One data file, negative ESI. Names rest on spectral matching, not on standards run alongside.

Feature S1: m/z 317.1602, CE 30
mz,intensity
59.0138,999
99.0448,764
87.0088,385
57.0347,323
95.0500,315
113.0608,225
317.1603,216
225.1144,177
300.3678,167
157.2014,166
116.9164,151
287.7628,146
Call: Ion formula C15H25O7-; adduct and structure open. RT 4.0 min.
Assigned peaks: 317.1603 C15H25O7- precursor | 113.0608 C6H9O2- | 99.0448 C5H7O2- | 95.0500 C6H7O- | 87.0088 C3H3O3- | 59.0138 C2H3O2- | 57.0347 C3H5O-

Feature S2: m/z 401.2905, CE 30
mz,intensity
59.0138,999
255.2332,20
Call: Ion formula C22H41O6-; adduct and structure open. RT 4.0 min.
Assigned peaks: 59.0138 C2H3O2-

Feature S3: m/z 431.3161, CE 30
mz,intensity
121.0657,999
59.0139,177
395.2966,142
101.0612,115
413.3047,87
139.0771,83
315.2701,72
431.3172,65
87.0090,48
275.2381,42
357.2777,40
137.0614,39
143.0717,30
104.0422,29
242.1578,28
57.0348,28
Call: Ion formula C27H43O4-; adduct and structure open. Class: Steroids and steroid derivatives. RT 4.0 min.
Assigned peaks: 431.3172 C27H43O4- precursor | 413.3047 C27H41O3- (loss of H2O) | 315.2701 C22H35O- | 275.2381 C19H31O- | 139.0771 C8H11O2- | 121.0657 C8H9O- | 101.0612 C5H9O2- | 87.0090 C3H3O3- | 59.0139 C2H3O2-

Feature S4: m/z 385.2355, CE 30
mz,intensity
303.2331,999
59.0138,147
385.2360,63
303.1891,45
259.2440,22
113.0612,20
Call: Unknown. RT 3.9 min.

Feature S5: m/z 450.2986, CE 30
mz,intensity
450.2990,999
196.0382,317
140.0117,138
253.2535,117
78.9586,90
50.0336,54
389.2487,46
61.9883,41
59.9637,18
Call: Ion formula C22H45NO6P-; adduct and structure open. Class: Glycerophospholipids. RT 4.0 min.
Assigned peaks: 450.2990 C22H45NO6P- precursor | 253.2535 C17H33O- | 196.0382 C5H11NO5P- | 140.0117 C2H7NO4P- | 78.9586 O3P-

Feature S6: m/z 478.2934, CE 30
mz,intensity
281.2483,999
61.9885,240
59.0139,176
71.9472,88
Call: Ion formula C23H45NO7P-; adduct and structure open. RT 3.9 min.
Assigned peaks: 281.2483 C18H33O2- | 59.0139 C2H3O2-

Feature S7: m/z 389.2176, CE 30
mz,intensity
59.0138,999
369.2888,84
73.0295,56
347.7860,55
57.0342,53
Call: Ion formula C19H33O8-; adduct and structure open. RT 3.9 min.
Assigned peaks: 73.0295 C3H5O2- | 59.0138 C2H3O2- | 57.0342 C3H5O-

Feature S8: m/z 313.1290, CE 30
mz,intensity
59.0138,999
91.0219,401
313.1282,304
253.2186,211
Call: Ion formula C15H21O7-; adduct and structure open. This ion alone may not settle the call. RT 4.1 min.
Assigned peaks: 313.1282 C15H21O7- precursor | 59.0138 C2H3O2-

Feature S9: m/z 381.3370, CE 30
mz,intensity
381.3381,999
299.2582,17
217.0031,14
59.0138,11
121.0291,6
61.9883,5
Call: Ion formula C24H45O3-; adduct and structure open. RT 3.8 min.
Assigned peaks: 381.3381 C24H45O3- precursor | 299.2582 C18H35O3- (loss of C6H10) | 59.0138 C2H3O2-

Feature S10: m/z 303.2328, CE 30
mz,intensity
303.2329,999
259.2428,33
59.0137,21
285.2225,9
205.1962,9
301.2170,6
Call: C20H32O2, seen as [M-H]-: FA 20:4. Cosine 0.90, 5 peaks. RT 4.0 min.
Assigned peaks: 303.2329 C20H31O2- precursor | 285.2225 C20H29O- (loss of H2O) | 259.2428 C19H31- (loss of CO2) | 205.1962 C15H25- (loss of C5H6O2) | 59.0137 C2H3O2-

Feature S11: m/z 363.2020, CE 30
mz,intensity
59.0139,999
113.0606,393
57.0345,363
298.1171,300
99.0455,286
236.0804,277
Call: Ion formula C17H31O8-; adduct and structure open. RT 4.1 min.
Assigned peaks: 113.0606 C6H9O2- | 99.0455 C5H7O2- | 59.0139 C2H3O2- | 57.0345 C3H5O-

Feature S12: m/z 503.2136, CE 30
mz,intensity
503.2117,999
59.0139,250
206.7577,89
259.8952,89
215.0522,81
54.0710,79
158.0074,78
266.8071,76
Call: No annotation. RT 3.8 min.

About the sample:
Species: Caenorhabditis elegans
Mass spectrometer: Thermo Orbitrap ID-X Tribrid
Time: day 1 adult
Material: whole worms (day 1 adults)
Medium: NGM plates with OP50, 51 mM NaCl
Method: negative mode lipidomics, C18
Genotype: wild type
Run details: sample source: C.Elegans tissue
Study: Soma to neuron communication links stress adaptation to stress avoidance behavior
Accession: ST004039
